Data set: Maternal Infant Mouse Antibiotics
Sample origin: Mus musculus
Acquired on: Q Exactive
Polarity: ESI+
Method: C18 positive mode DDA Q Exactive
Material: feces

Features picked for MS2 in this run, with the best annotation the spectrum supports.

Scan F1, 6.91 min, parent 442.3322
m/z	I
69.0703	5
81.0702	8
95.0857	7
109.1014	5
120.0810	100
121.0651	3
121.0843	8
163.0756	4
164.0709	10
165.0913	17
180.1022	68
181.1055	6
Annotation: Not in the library, but it fragments like FA 18:2 amide of phenylalanine offset by +14.0157 = +CH2. (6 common, 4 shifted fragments) Formula C28H43NO3, [M+H]+. Probably one more CH2 (methylated form or homolog); the site is not known. Treat the relationship as a lead only.
Peaks: 81.0702: C6H9+ | 95.0857: C7H11+ | 109.1014: C8H13+ | 120.0810: C8H10N+ | 121.0651: C8H9O+ | 163.0756: C10H11O2+ | 180.1022: C10H14NO2+

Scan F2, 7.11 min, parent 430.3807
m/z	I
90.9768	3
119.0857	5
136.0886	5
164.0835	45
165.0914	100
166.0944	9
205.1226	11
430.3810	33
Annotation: No annotation.

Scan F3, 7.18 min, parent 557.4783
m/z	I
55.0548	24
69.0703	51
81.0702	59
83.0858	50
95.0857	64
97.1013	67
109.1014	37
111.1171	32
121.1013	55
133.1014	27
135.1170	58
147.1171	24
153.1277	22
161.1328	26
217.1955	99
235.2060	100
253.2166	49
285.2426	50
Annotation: C33H65O6+ fits the precursor and fragments; [M+H]+ of C33H64O6. Structure not assigned.
Peaks: 55.0548: C4H7+ | 69.0703: C5H9+ | 81.0702: C6H9+ | 83.0858: C6H11+ | 95.0857: C7H11+ | 97.1013: C7H13+ | 109.1014: C8H13+ | 111.1171: C8H15+ | 133.1014: C10H13+ | 135.1170: C10H15+ | 147.1171: C11H15+ | 153.1277: C10H17O+ | 161.1328: C12H17+ | 217.1955: C16H25+ | 235.2060: C16H27O+ | 253.2166: C16H29O2+ | 285.2426: C17H33O3+

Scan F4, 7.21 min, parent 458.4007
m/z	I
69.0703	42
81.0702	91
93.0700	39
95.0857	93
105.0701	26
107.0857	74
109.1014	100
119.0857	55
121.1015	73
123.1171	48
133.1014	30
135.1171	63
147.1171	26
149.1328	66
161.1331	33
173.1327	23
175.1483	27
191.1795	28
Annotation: Ion formula C30H52NO2+; adduct and structure open. Class: Prenol lipids. Confidence 1.00.
Peaks: 69.0703: C5H9+ | 81.0702: C6H9+ | 93.0700: C7H9+ | 95.0857: C7H11+ | 105.0701: C8H9+ | 107.0857: C8H11+ | 109.1014: C8H13+ | 119.0857: C9H11+ | 123.1171: C9H15+ | 133.1014: C10H13+ | 135.1171: C10H15+ | 147.1171: C11H15+ | 149.1328: C11H17+ | 161.1331: C12H17+ | 173.1327: C13H17+ | 175.1483: C13H19+ | 191.1795: C14H23+

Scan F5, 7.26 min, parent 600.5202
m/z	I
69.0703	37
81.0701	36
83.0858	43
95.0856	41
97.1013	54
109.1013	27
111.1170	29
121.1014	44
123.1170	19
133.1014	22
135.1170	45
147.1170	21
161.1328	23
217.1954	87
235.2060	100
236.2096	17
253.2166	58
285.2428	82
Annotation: Likely formula C35H66O6 ([M+NH4]+, ion C35H70NO6+). Confidence 0.84.
Peaks: 69.0703: C5H9+ | 81.0701: C6H9+ | 83.0858: C6H11+ | 95.0856: C7H11+ | 97.1013: C7H13+ | 109.1013: C8H13+ | 111.1170: C8H15+ | 123.1170: C9H15+ | 133.1014: C10H13+ | 135.1170: C10H15+ | 147.1170: C11H15+ | 161.1328: C12H17+ | 217.1954: C16H25+ | 235.2060: C16H27O+ | 253.2166: C16H29O2+ | 285.2428: C17H33O3+

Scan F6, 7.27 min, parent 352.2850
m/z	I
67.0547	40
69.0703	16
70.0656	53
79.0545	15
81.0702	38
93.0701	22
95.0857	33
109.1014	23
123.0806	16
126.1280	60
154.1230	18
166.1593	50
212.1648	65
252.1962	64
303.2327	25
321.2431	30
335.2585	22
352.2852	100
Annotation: Ion formula C21H38NO3+; adduct and structure open. Confidence 0.98.
Peaks: 67.0547: C5H7+ | 69.0703: C5H9+ | 70.0656: C4H8N+ | 79.0545: C6H7+ | 81.0702: C6H9+ | 93.0701: C7H9+ | 95.0857: C7H11+ | 109.1014: C8H13+ | 123.0806: C8H11O+ | 126.1280: C8H16N+ | 154.1230: C9H16NO+ | 166.1593: C11H20N+ | 212.1648: C12H22NO2+ | 252.1962: C15H26NO2+ | 303.2327: C20H31O2+ (CH7NO lost) | 321.2431: C20H33O3+ (CH5N lost) | 335.2585: C21H35O3+ (NH3 lost) | 352.2852: precursor

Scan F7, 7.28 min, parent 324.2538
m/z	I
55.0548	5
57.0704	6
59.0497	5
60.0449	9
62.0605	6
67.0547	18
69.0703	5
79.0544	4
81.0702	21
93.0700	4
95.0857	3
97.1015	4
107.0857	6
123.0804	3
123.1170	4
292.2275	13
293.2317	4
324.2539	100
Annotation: Ion formula C19H34NO3+; adduct and structure open. Confidence 0.99.
Peaks: 55.0548: C4H7+ | 57.0704: C4H9+ | 59.0497: C3H7O+ | 60.0449: C2H6NO+ | 62.0605: C2H8NO+ | 67.0547: C5H7+ | 69.0703: C5H9+ | 79.0544: C6H7+ | 81.0702: C6H9+ | 93.0700: C7H9+ | 95.0857: C7H11+ | 97.1015: C7H13+ | 107.0857: C8H11+ | 123.0804: C8H11O+ | 123.1170: C9H15+ | 292.2275: C18H30NO2+ (CH4O lost) | 324.2539: precursor

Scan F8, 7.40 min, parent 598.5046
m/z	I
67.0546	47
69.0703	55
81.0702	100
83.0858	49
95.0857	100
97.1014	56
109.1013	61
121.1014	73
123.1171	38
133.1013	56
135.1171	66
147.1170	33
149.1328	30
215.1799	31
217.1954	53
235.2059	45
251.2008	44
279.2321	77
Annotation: Likely formula C35H64O6 ([M+NH4]+, ion C35H68NO6+). Confidence 0.89.
Peaks: 67.0546: C5H7+ | 69.0703: C5H9+ | 81.0702: C6H9+ | 83.0858: C6H11+ | 95.0857: C7H11+ | 97.1014: C7H13+ | 109.1013: C8H13+ | 123.1171: C9H15+ | 133.1013: C10H13+ | 135.1171: C10H15+ | 147.1170: C11H15+ | 149.1328: C11H17+ | 215.1799: C16H23+ | 217.1954: C16H25+ | 235.2059: C16H27O+ | 251.2008: C16H27O2+ | 279.2321: C18H31O2+

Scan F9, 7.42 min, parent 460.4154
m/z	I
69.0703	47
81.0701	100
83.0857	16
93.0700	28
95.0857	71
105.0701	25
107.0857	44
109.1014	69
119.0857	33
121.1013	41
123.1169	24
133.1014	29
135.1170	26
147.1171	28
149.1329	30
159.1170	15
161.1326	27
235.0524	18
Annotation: Likely formula C30H50O2 ([M+NH4]+, ion C30H54NO2+). Class: Prenol lipids. Confidence 0.94.
Possible structures for C30H50O2 [M+NH4]+ (probability): diepoxysqualene, CC(=CCCC=C(C)CCC=C(C)CCC1OC1(C)C)CCC=C(C)CCC1OC1(C)C (20%) | CC(=CCCC=C(C)CCC1OC1(C)C)CCC=C(C)CCC=C(C)CCC1OC1(C)C (3%) | not listed (77%)
Peaks: 69.0703: C5H9+ | 81.0701: C6H9+ | 83.0857: C6H11+ | 93.0700: C7H9+ | 95.0857: C7H11+ | 105.0701: C8H9+ | 107.0857: C8H11+ | 109.1014: C8H13+ | 119.0857: C9H11+ | 123.1169: C9H15+ | 133.1014: C10H13+ | 135.1170: C10H15+ | 147.1171: C11H15+ | 149.1329: C11H17+ | 159.1170: C12H15+ | 161.1326: C12H17+

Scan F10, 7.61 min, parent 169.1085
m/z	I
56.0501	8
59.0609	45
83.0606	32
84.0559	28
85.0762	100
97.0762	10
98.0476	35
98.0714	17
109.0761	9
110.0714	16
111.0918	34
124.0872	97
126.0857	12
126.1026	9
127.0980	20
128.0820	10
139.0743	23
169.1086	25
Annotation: Ion formula C7H13N4O+; adduct and structure open. Confidence 0.96.
Peaks: 56.0501: C3H6N+ | 59.0609: C2H7N2+ | 83.0606: C4H7N2+ (C3H6N2O lost) | 84.0559: C3H6N3+ (C4H7NO lost) | 85.0762: C4H9N2+ (C3H4N2O lost) | 97.0762: C5H9N2+ (C2H4N2O lost) | 98.0714: C4H8N3+ (C3H5NO lost) | 109.0761: C6H9N2+ (CH4N2O lost) | 110.0714: C5H8N3+ (C2H5NO lost) | 111.0918: C6H11N2+ (CH2N2O lost) | 124.0872: C6H10N3+ (CH3NO lost) | 126.1026: C6H12N3+ (HNCO lost) | 127.0980: C5H11N4+ (C2H2O lost) | 128.0820: C5H10N3O+ (C2H3N lost) | 139.0743: C6H9N3O+• | 169.1086: precursor

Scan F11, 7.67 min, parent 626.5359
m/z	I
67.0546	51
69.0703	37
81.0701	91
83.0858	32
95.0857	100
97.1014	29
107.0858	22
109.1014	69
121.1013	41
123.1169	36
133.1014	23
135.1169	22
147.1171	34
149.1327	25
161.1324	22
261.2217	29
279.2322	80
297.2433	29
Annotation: Likely formula C37H68O6 ([M+NH4]+, ion C37H72NO6+). Confidence 0.97.
Possible structures for C37H68O6 [M+NH4]+ (probability): CCCCCCC(O)CC=CCCCCCCCC(=O)OCOC(=O)CCCCCCCC=CCC(O)CCCCCC (9%) | CCCCCC=CCC(O)CCCCCCCCC(=O)OCOC(=O)CCCCCCCCC(O)CC=CCCCCC (5%) | not listed (86%)
Peaks: 67.0546: C5H7+ | 69.0703: C5H9+ | 81.0701: C6H9+ | 83.0858: C6H11+ | 95.0857: C7H11+ | 97.1014: C7H13+ | 107.0858: C8H11+ | 109.1014: C8H13+ | 123.1169: C9H15+ | 133.1014: C10H13+ | 135.1169: C10H15+ | 147.1171: C11H15+ | 149.1327: C11H17+ | 161.1324: C12H17+ | 261.2217: C18H29O+ | 279.2322: C18H31O2+ | 297.2433: C18H33O3+

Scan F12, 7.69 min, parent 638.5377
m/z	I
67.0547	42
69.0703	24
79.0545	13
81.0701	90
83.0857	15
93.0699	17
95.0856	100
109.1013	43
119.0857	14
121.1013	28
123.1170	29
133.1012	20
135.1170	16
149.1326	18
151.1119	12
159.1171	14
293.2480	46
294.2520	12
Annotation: Likely formula C38H68O6 ([M+NH4]+, ion C38H72NO6+). Confidence 0.93.
Peaks: 67.0547: C5H7+ | 69.0703: C5H9+ | 79.0545: C6H7+ | 81.0701: C6H9+ | 83.0857: C6H11+ | 93.0699: C7H9+ | 95.0856: C7H11+ | 109.1013: C8H13+ | 119.0857: C9H11+ | 123.1170: C9H15+ | 133.1012: C10H13+ | 135.1170: C10H15+ | 149.1326: C11H17+ | 151.1119: C10H15O+ | 159.1171: C12H15+ | 293.2480: C19H33O2+

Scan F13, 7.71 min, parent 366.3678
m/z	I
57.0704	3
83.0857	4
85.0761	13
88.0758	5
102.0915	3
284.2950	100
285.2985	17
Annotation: Unknown.

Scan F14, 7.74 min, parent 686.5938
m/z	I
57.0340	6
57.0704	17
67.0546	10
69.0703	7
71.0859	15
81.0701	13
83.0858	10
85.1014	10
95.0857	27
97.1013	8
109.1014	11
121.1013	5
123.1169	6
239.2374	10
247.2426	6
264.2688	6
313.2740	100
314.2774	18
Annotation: Tentative composition C40H80NO7+. Confidence 0.85.
Peaks: 57.0340: C3H5O+ | 57.0704: C4H9+ | 67.0546: C5H7+ | 69.0703: C5H9+ | 71.0859: C5H11+ | 81.0701: C6H9+ | 83.0858: C6H11+ | 85.1014: C6H13+ | 95.0857: C7H11+ | 97.1013: C7H13+ | 109.1014: C8H13+ | 123.1169: C9H15+ | 239.2374: C16H31O+ | 247.2426: C18H31+ | 264.2688: C18H34N+ | 313.2740: C19H37O3+
